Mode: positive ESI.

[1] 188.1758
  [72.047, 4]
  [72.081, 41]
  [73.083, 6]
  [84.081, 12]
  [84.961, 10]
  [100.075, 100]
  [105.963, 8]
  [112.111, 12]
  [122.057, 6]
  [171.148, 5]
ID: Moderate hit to N1-Acetylspermidine, CC(=O)NCCCNCCCCN; C9H21N3O as [M+H]+. The formula is firmer than the structure. (Organic acids and derivatives / Carboximidic acids and derivatives). RT = 0.2 min.
Peak formulas, by exact mass: 72.081 C4H10N+; 84.081 C5H10N+; 100.075 C5H10NO+; 112.111 C7H14N+; 171.148 C9H19N2O+

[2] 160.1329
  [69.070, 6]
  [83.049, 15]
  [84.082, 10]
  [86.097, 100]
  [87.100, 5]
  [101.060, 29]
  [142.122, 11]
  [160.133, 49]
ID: Ion formula C8H18NO2+; adduct and structure open. RT = 0.2 min.
Peak formulas, by exact mass: 69.070 C5H9+; 83.049 C5H7O+; 86.097 C5H12N+; 101.060 C5H9O2+; 142.122 C8H16NO+; 160.133 precursor

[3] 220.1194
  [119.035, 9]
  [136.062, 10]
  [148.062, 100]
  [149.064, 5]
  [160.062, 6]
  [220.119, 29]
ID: Ion formula C10H14N5O+; adduct and structure open. Class: Imidazopyrimidines. RT = 0.3 min.
Peak formulas, by exact mass: 119.035 C5H3N4+; 136.062 C5H6N5+; 148.062 C6H6N5+; 160.062 C7H6N5+; 220.119 precursor

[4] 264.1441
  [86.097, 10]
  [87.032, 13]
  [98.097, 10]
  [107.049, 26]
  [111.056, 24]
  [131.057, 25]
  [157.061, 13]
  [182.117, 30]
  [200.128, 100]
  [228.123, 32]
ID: Ion C11H22NO6+, likely [M+H]+ of C11H21NO6; structure open. Class: Carboxylic acids and derivatives. RT = 0.4 min.
Peak formulas, by exact mass: 98.097 C6H12N+; 107.049 C7H7O+; 182.117 C10H16NO2+; 200.128 C10H18NO3+; 228.123 C11H18NO4+
Possible structures for C11H21NO6 [M+H]+ (probability): CC(C)CC(NCC(=O)C(O)C(O)CO)C(=O)O, p=19%; CC(C)CC(NCC1(O)OCC(O)C1O)C(=O)O (in silico), p=16%; something else, p=65%

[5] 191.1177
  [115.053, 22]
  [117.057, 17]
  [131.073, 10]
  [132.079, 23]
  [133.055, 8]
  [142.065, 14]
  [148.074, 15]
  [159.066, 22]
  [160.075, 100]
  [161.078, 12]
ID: Ion C11H15N2O+, likely [M+H]+ of C11H14N2O; structure open. Class: Indoles and derivatives. RT = 0.5 min.
Peak formulas, by exact mass: 115.053 C9H7+; 117.057 C8H7N+•; 131.073 C9H9N+•; 142.065 C10H8N+; 160.075 C10H10NO+
Possible structures for C11H14N2O [M+H]+ (probability): N-Methylserotonin, CNCCc1c[nH]c2ccc(O)cc12, p=41%; Norpsilocin, CNCCc1c[nH]c2cccc(O)c12, p=8%; something else, p=51%

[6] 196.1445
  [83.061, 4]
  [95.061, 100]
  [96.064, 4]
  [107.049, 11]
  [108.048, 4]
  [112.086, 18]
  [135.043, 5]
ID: Ion C10H18N3O+, likely [M+H]+ of C10H17N3O; structure open. Class: Fatty Acyls. RT = 0.7 min.
Peak formulas, by exact mass: 83.061 C4H7N2+; 95.061 C5H7N2+; 107.049 C7H7O+; 112.086 C5H10N3+

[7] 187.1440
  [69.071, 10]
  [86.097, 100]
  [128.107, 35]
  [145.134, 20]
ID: Neutral formula C9H18N2O2 ([M+H]+); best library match N-(5-acetamidopentyl)acetamide, SMILES CC(=O)NCCCCCNC(C)=O. Compound class: Organic acids and derivatives > Carboxylic acids and derivatives. RT = 0.8 min.
Peak formulas, by exact mass: 86.097 C5H12N+; 128.107 C7H14NO+ (piece *CCCCCNC(C)=O); 145.134 C7H17N2O+

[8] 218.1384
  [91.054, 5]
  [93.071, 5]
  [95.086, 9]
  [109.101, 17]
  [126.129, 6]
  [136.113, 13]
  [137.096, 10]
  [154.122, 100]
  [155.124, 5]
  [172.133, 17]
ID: Ion formula C10H20NO4+; adduct and structure open. Class: Carboxylic acids and derivatives. RT = 1.2 min.
Peak formulas, by exact mass: 91.054 C7H7+; 95.086 C7H11+; 109.101 C8H13+; 136.113 C9H14N+; 137.096 C9H13O+; 154.122 C9H16NO+; 172.133 C9H18NO2+

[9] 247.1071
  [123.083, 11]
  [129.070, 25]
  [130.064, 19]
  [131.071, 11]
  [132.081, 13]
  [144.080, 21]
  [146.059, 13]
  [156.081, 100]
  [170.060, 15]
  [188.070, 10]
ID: Ion C13H15N2O3+, likely [M+H]+ of C13H14N2O3; structure open. RT = 1.5 min.
Peak formulas, by exact mass: 129.070 C10H9+; 132.081 C9H10N+; 146.059 C9H8NO+; 156.081 C11H10N+; 170.060 C11H8NO+; 188.070 C11H10NO2+
Possible structures for C13H14N2O3 [M+H]+ (probability): O=C(O)C1Cc2c([nH]c3ccccc23)C(CO)N1, p=38%; 3-(2-acetyl-1H-indol-3-yl)-2-aminopropanoic acid, CC(=O)c1[nH]c2ccccc2c1CC(N)C(=O)O, p=4%; 3-(3-acetylindol-3-yl)-2-aminopropanoic acid, CC(=O)C1(CC(N)C(=O)O)C=Nc2ccccc21, p=3%; something else, p=55%

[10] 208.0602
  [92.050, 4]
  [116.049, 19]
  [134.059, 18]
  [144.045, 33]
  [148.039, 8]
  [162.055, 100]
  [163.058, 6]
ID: Ion C10H10NO4+, likely [M+H]+ of C10H9NO4; structure open. Class: Indoles and derivatives. RT = 1.6 min.
Peak formulas, by exact mass: 92.050 C6H6N+; 116.049 C8H6N+; 134.059 C8H8NO+; 144.045 C9H6NO+; 148.039 C8H6NO2+; 162.055 C9H8NO2+
Possible structures for C10H9NO4 [M+H]+ (probability): 2-(7-hydroxy-2-oxo-1,3-dihydroindol-3-yl)acetic acid, O=C(O)CC1C(=O)Nc2c(O)cccc21, p=14%; 2-(6-hydroxy-2-oxo-1,3-dihydroindol-3-yl)acetic acid, O=C(O)CC1C(=O)Nc2cc(O)ccc21, p=5%; 2-(5-hydroxy-2-oxo-1,3-dihydroindol-3-yl)acetic acid, O=C(O)CC1C(=O)Nc2ccc(O)cc21 (in silico), p=3%; something else, p=78%

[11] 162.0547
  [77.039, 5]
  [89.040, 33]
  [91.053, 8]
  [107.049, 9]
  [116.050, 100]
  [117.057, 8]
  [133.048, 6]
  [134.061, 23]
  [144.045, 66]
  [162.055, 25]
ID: Ion formula C9H8NO2+; adduct and structure open. Class: Quinolines and derivatives. Possibly formed in the source. RT = 1.6 min.
Peak formulas, by exact mass: 77.039 C6H5+; 91.053 C7H7+; 107.049 C7H7O+; 116.050 C8H6N+; 144.045 C9H6NO+; 162.055 precursor

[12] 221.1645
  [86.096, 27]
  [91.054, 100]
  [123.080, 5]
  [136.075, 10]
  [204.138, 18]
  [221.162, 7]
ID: Ion C13H21N2O+, likely [M+H]+ of C13H20N2O; structure open. Class: Benzene and substituted derivatives. RT = 1.8 min.
Peak formulas, by exact mass: 86.096 C5H12N+; 91.054 C7H7+; 136.075 C8H10NO+; 204.138 C13H18NO+
Possible structures for C13H20N2O [M+H]+ (probability): N-(5-aminopentyl)-2-phenylacetamide, NCCCCCNC(=O)Cc1ccccc1 (in silico), p=22%; something else, p=78%

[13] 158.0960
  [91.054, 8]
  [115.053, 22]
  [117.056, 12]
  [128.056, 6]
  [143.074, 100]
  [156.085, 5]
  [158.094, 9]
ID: Ion formula C11H12N+; adduct and structure open. Possibly formed in the source. RT = 1.9 min.
Peak formulas, by exact mass: 91.054 C7H7+; 143.074 C10H9N+•

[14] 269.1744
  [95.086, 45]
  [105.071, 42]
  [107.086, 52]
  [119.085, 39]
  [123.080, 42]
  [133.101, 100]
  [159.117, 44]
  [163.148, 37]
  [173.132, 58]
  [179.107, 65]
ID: Ion formula C15H25O4+; adduct and structure open. Class: Prenol lipids. RT = 3.1 min.
Peak formulas, by exact mass: 95.086 C7H11+; 105.071 C8H9+; 107.086 C8H11+; 119.085 C9H11+; 133.101 C10H13+; 159.117 C12H15+; 163.148 C12H19+; 173.132 C13H17+; 179.107 C11H15O2+
Possible structures for C15H24O4 [M+H]+ (probability): Deoxydihydro-artemisinin, CC1CCC2C(C)C(O)OC3OC4(C)CCC1C32O4, p=6%; CC1CCC2C(C)COC3OC4(C)CCC1C32OO4, p=4%; something else, p=90%

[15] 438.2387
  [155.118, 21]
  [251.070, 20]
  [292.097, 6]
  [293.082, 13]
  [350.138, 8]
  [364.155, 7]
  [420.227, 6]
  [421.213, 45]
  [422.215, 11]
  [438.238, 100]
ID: Tentative: Lunarine (C25H31N3O4, [M+H]+), C12CC(=O)CCC13C=CC(=O)NCCCCNCCCNC(=O)C=Cc1ccc(c3c1)O2, or a close isomer. Class: Organoheterocyclic compounds > Coumarans. RT = 3.5 min.
Peak formulas, by exact mass: 155.118 C8H15N2O+; 251.070 C16H11O3+; 292.097 C18H14NO3+; 350.138 C21H20NO4+; 364.155 C22H22NO4+; 420.227 C25H30N3O3+; 421.213 C25H29N2O4+; 438.238 precursor

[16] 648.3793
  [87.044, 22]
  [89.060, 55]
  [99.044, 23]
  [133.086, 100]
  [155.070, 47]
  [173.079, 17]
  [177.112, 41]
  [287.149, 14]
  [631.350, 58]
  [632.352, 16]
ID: Ion C28H58NO15+, likely [M+NH4]+ of C28H54O15; structure open. RT = 3.9 min.
Peak formulas, by exact mass: 87.044 C4H7O2+; 89.060 C4H9O2+; 99.044 C5H7O2+; 133.086 C6H13O3+; 155.070 C8H11O3+; 177.112 C8H17O4+; 287.149 C14H23O6+; 631.350 C28H55O15+
Possible structures for C28H54O15 [M+NH4]+ (probability): OCCOCCOCCOCCOCCOCCOC1COC2C(OCCOCCOCCOCCOCCO)COC12 (in silico), p=8%; O=C(O)CCCCC(=O)OCCOCCOCCOCCOCCOCCOCCOCCOCCOCCOCCO, p=5%; something else, p=87%

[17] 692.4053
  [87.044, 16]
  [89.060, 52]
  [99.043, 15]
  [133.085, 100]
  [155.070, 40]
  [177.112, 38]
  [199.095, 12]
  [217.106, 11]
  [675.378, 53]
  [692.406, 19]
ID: Ion C30H62NO16+, likely [M+NH4]+ of C30H58O16; structure open. RT = 3.9 min.
Peak formulas, by exact mass: 87.044 C4H7O2+; 89.060 C4H9O2+; 99.043 C5H7O2+; 133.085 C6H13O3+; 155.070 C8H11O3+; 177.112 C8H17O4+; 217.106 C10H17O5+; 675.378 C30H59O16+; 692.406 precursor
Possible structures for C30H58O16 [M+NH4]+ (probability): OCCOCCOCCOCCOCCOCCOC1COC2C(OCCOCCOCCOCCOCCOCCO)COC12 (in silico), p=8%; O=C(O)CCCCC(=O)OCCOCCOCCOCCOCCOCCOCCOCCOCCOCCOCCOCCO, p=4%; O=C(CCCCC(=O)OCCOCCOCCOCCOCCOCCO)OCCOCCOCCOCCOCCOCCO (in silico), p=3%; something else, p=85%

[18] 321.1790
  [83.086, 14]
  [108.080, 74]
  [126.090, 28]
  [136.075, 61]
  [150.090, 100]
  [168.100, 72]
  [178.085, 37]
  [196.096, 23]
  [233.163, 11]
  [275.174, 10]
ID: Ion C17H25N2O4+, likely [M+H]+ of C17H24N2O4; structure open. RT = 4.4 min.
Peak formulas, by exact mass: 83.086 C6H11+; 108.080 C7H10N+; 126.090 C7H12NO+; 136.075 C8H10NO+; 150.090 C9H12NO+; 178.085 C10H12NO2+; 196.096 C10H14NO3+

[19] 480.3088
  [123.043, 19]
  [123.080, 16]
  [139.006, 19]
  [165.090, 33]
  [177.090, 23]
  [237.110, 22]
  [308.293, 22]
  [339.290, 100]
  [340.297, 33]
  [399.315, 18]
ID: Lipid: LPE 18:1 (C23H46NO7P, [M+H]+). RT = 7.1 min.
Peak formulas, by exact mass: 165.090 C10H13O2+; 308.293 C20H38NO+; 339.290 C21H39O3+

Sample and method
Species: Homo sapiens
Mass spectrometer: maXis
Preparation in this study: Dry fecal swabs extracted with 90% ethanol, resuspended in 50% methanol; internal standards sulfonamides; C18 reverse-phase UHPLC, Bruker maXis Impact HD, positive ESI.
Sample: material: feces (swab extract); extract: 90% ethanol, resuspended in 50% methanol; method: C18 RP-UHPLC, positive ESI, Bruker maXis Impact HD
Project: feeding study
Repository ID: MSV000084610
